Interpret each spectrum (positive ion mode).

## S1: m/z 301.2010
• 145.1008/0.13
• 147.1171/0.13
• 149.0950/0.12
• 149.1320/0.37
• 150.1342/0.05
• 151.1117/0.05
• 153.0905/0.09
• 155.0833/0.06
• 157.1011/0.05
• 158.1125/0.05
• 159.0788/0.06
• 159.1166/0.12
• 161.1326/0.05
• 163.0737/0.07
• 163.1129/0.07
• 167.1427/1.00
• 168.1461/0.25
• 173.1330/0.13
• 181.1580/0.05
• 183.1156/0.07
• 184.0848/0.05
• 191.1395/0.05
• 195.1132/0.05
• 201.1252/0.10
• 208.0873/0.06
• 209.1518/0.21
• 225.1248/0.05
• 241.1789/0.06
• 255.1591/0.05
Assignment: Likely formula C16H28O5 ([M+H]+, ion C16H29O5+). Elutes at 8.7 min.
Peaks:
- m/z 145.1008 C11H13+
- m/z 147.1171 C11H15+
- m/z 149.0950 C10H13O+
- m/z 149.1320 C11H17+
- m/z 151.1117 C10H15O+
- m/z 153.0905 C9H13O2+
- m/z 157.1011 C12H13+
- m/z 159.1166 C12H15+
- m/z 161.1326 C12H17+
- m/z 167.1427 C11H19O+
- m/z 181.1580 C12H21O+
- m/z 183.1156 C14H15+
- m/z 241.1789 C14H25O3+ (loss of C2H4O2)
- m/z 255.1591 C14H23O4+ (loss of C2H6O)

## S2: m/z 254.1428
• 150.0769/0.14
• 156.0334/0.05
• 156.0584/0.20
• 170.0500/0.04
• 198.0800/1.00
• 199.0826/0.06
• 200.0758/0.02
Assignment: [M+H]+, C11H19N5S, C1(Nc2nc(NC(C)(C)C)nc(SC)n2)CC1, Irgarol [level 2] A positional isomer or stereoisomer could give the same spectrum. (Organoheterocyclic compounds / Triazines). Elutes at 6.8 min.
Peaks:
- m/z 150.0769 C6H8N5+
- m/z 156.0584 C6H10N3S+ (loss of C5H10N2)
- m/z 198.0800 C7H12N5S+ (*Nc1nc(NC2CC2)nc(SC)n1)

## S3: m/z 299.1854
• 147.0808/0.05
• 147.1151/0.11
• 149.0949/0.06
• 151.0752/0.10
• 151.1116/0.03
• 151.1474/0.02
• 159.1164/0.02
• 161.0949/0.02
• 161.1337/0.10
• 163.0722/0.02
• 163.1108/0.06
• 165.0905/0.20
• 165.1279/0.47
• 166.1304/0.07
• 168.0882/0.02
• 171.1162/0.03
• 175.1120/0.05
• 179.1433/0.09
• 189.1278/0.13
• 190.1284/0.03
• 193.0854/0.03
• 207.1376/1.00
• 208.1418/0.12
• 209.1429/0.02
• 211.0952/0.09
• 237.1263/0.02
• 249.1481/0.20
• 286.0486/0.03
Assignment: Likely formula C16H26O5 ([M+H]+, ion C16H27O5+). Elutes at 8.4 min.
Structure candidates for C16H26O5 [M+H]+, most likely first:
- Artemether, COC1OC2OC3(C)CCC4C(C)CCC(C1C)C24OO3 (30%)
- CCCCC(OC)C1(O)C(C)=C(C)C(=O)C1CC(=O)OC (4%)
- CCCCC1=CC2OC(C)(OC)C(C)(OC)OC2CC1=O (3%)
- something else (63%)
Peaks:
- m/z 147.0808 C10H11O+
- m/z 149.0949 C10H13O+
- m/z 151.0752 C9H11O2+
- m/z 163.1108 C11H15O+
- m/z 165.0905 C10H13O2+
- m/z 179.1433 C12H19O+
- m/z 207.1376 C13H19O2+ (loss of C3H8O3)
- m/z 211.0952 C11H15O4+ (loss of C5H12O)
- m/z 249.1481 C15H21O3+ (loss of CH6O2)

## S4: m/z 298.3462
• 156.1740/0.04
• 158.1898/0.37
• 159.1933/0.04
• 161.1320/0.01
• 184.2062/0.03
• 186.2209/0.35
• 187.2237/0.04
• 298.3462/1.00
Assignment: Ion formula C20H44N+; adduct and structure open. Likely class: Organonitrogen compounds. Elutes at 9.2 min.
Peaks:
- m/z 156.1740 C10H22N+
- m/z 158.1898 C10H24N+
- m/z 184.2062 C12H26N+
- m/z 186.2209 C12H28N+
- m/z 298.3462 C20H44N+ precursor

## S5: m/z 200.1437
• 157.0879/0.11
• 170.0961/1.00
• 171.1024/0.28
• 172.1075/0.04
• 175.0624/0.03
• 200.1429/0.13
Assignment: Likely formula C14H17N ([M+H]+, ion C14H18N+). Likely class: Quinolines and derivatives. Elutes at 4.2 min.
Peaks:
- m/z 157.0879 C11H11N+•
- m/z 170.0961 C12H12N+ (loss of C2H6)
- m/z 200.1429 C14H18N+ precursor

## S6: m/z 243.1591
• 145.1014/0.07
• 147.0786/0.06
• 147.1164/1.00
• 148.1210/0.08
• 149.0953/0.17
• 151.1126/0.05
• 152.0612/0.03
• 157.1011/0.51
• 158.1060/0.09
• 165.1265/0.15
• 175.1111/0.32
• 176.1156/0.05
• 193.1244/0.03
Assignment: Likely formula C13H22O4 ([M+H]+, ion C13H23O4+). Elutes at 7.6 min.
Peaks:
- m/z 145.1014 C11H13+ (loss of C2H10O4)
- m/z 147.1164 C11H15+ (loss of C2H8O4)
- m/z 149.0953 C10H13O+ (loss of C3H10O3)
- m/z 157.1011 C12H13+ (loss of CH10O4)
- m/z 165.1265 C11H17O+ (loss of C2H6O3)
- m/z 175.1111 C12H15O+ (loss of CH8O3)

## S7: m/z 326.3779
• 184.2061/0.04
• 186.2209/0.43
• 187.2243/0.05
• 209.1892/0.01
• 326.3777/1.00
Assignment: Didecyl-dimethylammonium, CCCCCCCCCC[N+](C)(C)CCCCCCCCCC or a close isomer (C22H48N, [M]+). Likely class: Organonitrogen compounds. Elutes at 9.7 min.
Structure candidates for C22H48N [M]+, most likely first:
- Didecyl-dimethylammonium, CCCCCCCCCC[N+](C)(C)CCCCCCCCCC (96%)
- something else (4%)
Peaks:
- m/z 184.2061 C12H26N+
- m/z 186.2209 C12H28N+
- m/z 326.3777 C22H48N+ precursor

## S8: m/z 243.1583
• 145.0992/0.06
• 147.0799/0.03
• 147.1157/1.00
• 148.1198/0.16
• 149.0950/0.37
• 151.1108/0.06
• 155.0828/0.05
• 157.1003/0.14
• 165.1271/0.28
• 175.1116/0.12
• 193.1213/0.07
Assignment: Likely formula C13H22O4 ([M+H]+, ion C13H23O4+). Elutes at 7.1 min.
Peaks:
- m/z 147.1157 C11H15+ (loss of C2H8O4)
- m/z 149.0950 C10H13O+ (loss of C3H10O3)
- m/z 151.1108 C10H15O+ (loss of C3H8O3)
- m/z 157.1003 C12H13+ (loss of CH10O4)
- m/z 165.1271 C11H17O+ (loss of C2H6O3)
- m/z 175.1116 C12H15O+ (loss of CH8O3)
- m/z 193.1213 C12H17O2+ (loss of CH6O2)

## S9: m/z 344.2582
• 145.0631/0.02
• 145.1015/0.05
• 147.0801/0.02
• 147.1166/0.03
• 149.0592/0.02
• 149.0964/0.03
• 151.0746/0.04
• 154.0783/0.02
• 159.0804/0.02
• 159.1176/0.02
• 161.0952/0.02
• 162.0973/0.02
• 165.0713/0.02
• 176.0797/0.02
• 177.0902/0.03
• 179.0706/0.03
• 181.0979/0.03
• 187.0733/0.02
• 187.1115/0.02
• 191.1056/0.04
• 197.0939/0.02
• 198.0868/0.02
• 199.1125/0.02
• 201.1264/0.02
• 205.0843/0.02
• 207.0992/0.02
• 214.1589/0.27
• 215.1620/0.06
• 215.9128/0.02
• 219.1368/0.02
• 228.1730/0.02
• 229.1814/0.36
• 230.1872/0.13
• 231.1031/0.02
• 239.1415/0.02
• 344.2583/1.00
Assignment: Ion formula C22H34NO2+; adduct and structure open. Elutes at 6.2 min.
Peaks:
- m/z 145.1015 C11H13+
- m/z 147.0801 C10H11O+
- m/z 147.1166 C11H15+
- m/z 149.0592 C9H9O2+
- m/z 149.0964 C10H13O+
- m/z 151.0746 C9H11O2+
- m/z 159.0804 C11H11O+
- m/z 161.0952 C11H13O+
- m/z 177.0902 C11H13O2+
- m/z 187.1115 C13H15O+
- m/z 191.1056 C12H15O2+
- m/z 201.1264 C14H17O+
- m/z 214.1589 C15H20N+
- m/z 219.1368 C14H19O2+
- m/z 228.1730 C16H22N+
- m/z 229.1814 C16H23N+•
- m/z 344.2583 C22H34NO2+ precursor

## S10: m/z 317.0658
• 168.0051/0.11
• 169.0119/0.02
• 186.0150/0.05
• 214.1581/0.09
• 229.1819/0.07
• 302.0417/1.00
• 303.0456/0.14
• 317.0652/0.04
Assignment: Ion formula C16H13O7+; adduct and structure open. Elutes at 5.1 min.
Peaks:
- m/z 168.0051 C7H4O5+•
- m/z 302.0417 C15H10O7+•
- m/z 317.0652 C16H13O7+ precursor

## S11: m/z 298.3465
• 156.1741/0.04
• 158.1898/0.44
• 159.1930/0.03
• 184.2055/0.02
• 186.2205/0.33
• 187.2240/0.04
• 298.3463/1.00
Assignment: Ion formula C20H44N+; adduct and structure open. Likely class: Organonitrogen compounds. Elutes at 9.2 min.
Peaks:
- m/z 156.1741 C10H22N+
- m/z 158.1898 C10H24N+
- m/z 184.2055 C12H26N+
- m/z 186.2205 C12H28N+
- m/z 298.3463 C20H44N+ precursor

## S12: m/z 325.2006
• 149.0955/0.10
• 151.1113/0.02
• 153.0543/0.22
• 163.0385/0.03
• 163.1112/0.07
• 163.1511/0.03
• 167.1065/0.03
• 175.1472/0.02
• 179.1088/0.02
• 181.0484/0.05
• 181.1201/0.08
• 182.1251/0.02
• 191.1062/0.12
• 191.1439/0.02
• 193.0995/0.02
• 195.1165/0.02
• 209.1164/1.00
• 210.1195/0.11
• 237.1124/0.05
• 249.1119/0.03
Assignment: Likely formula C18H28O5 ([M+H]+, ion C18H29O5+). Elutes at 9.1 min.
Peaks:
- m/z 149.0955 C10H13O+
- m/z 153.0543 C8H9O3+
- m/z 163.1112 C11H15O+
- m/z 181.0484 C9H9O4+
- m/z 191.1062 C12H15O2+
- m/z 209.1164 C12H17O3+
- m/z 237.1124 C13H17O4+ (loss of C5H12O)

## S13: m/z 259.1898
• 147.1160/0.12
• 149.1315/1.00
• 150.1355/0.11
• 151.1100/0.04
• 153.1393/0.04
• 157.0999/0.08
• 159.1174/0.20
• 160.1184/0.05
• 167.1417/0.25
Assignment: Likely formula C14H26O4 ([M+H]+, ion C14H27O4+). Likely class: Fatty Acyls. Elutes at 9.6 min.
Peaks:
- m/z 147.1160 C11H15+
- m/z 149.1315 C11H17+
- m/z 157.0999 C12H13+
- m/z 167.1417 C11H19O+ (loss of C3H8O3)

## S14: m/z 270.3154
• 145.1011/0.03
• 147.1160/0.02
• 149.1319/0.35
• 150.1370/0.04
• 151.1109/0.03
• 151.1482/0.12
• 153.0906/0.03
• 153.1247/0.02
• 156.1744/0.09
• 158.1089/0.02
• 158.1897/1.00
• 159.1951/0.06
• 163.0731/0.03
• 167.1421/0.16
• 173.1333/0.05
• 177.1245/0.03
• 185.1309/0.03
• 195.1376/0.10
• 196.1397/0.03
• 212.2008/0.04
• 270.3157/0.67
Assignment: Ion formula C18H40N+; adduct and structure open. Likely class: Organonitrogen compounds. Elutes at 8.7 min.
Peaks:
- m/z 156.1744 C10H22N+
- m/z 158.1897 C10H24N+
- m/z 270.3157 C18H40N+ precursor

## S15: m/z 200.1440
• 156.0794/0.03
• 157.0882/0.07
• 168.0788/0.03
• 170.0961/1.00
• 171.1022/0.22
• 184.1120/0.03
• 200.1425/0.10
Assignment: Likely formula C14H17N ([M+H]+, ion C14H18N+). Likely class: Quinolines and derivatives. Elutes at 4.3 min.
Peaks:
- m/z 170.0961 C12H12N+ (loss of C2H6)
- m/z 200.1425 C14H18N+ precursor

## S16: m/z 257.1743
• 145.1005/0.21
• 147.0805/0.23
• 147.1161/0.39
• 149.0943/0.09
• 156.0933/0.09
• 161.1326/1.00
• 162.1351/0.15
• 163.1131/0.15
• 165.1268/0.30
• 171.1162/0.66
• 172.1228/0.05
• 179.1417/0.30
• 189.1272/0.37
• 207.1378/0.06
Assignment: Likely formula C14H24O4 ([M+H]+, ion C14H25O4+). Elutes at 8.3 min.
Peaks:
- m/z 145.1005 C11H13+
- m/z 147.1161 C11H15+
- m/z 161.1326 C12H17+ (loss of C2H8O4)
- m/z 165.1268 C11H17O+ (loss of C3H8O3)
- m/z 171.1162 C13H15+ (loss of CH10O4)
- m/z 179.1417 C12H19O+ (loss of C2H6O3)
- m/z 189.1272 C13H17O+ (loss of CH8O3)
- m/z 207.1378 C13H19O2+ (loss of CH6O2)

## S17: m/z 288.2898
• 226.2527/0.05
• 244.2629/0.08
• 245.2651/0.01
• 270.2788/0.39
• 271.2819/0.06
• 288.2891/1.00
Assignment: Ion formula C17H38NO2+; adduct and structure open. Elutes at 8.0 min.
Structure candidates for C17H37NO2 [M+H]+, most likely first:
- 1-[1-hydroxyethyl(tridecyl)amino]ethanol, CCCCCCCCCCCCCN(C(C)O)C(C)O (34%)
- something else (66%)
Peaks:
- m/z 226.2527 C15H32N+ (loss of C2H6O2)
- m/z 244.2629 C15H34NO+ (loss of C2H4O)
- m/z 270.2788 C17H36NO+ (loss of H2O)
- m/z 288.2891 C17H38NO2+ precursor

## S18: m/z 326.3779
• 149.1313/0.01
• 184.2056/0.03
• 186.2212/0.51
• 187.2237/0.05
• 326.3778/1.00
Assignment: Didecyl-dimethylammonium, CCCCCCCCCC[N+](C)(C)CCCCCCCCCC or a close isomer (C22H48N, [M]+). Likely class: Organonitrogen compounds. Elutes at 9.7 min.
Structure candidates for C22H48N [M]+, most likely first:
- Didecyl-dimethylammonium, CCCCCCCCCC[N+](C)(C)CCCCCCCCCC (96%)
- something else (4%)
Peaks:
- m/z 184.2056 C12H26N+
- m/z 186.2212 C12H28N+
- m/z 326.3778 C22H48N+ precursor

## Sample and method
Source given for the study: 33858
Mass spectrometer: maXis
Study design: Interlaboratory ring trial of non-targeted LC-MS/MS of dissolved organic matter (DOM) from seawater and a cyanobacterial (algal) extract. Samples were mixed in predefined proportions and spiked with standards, then analysed in many laboratories to test comparability of data.
Material: seawater DOM extract only
Method: positive mode, MS2, maXis
Extract: PPL solid phase extract in 50% methanol
Title: DOM LCMS Interlab Ring Trial - Lab 10
Keywords: Interlab DOM LCMS ring trial
Accession: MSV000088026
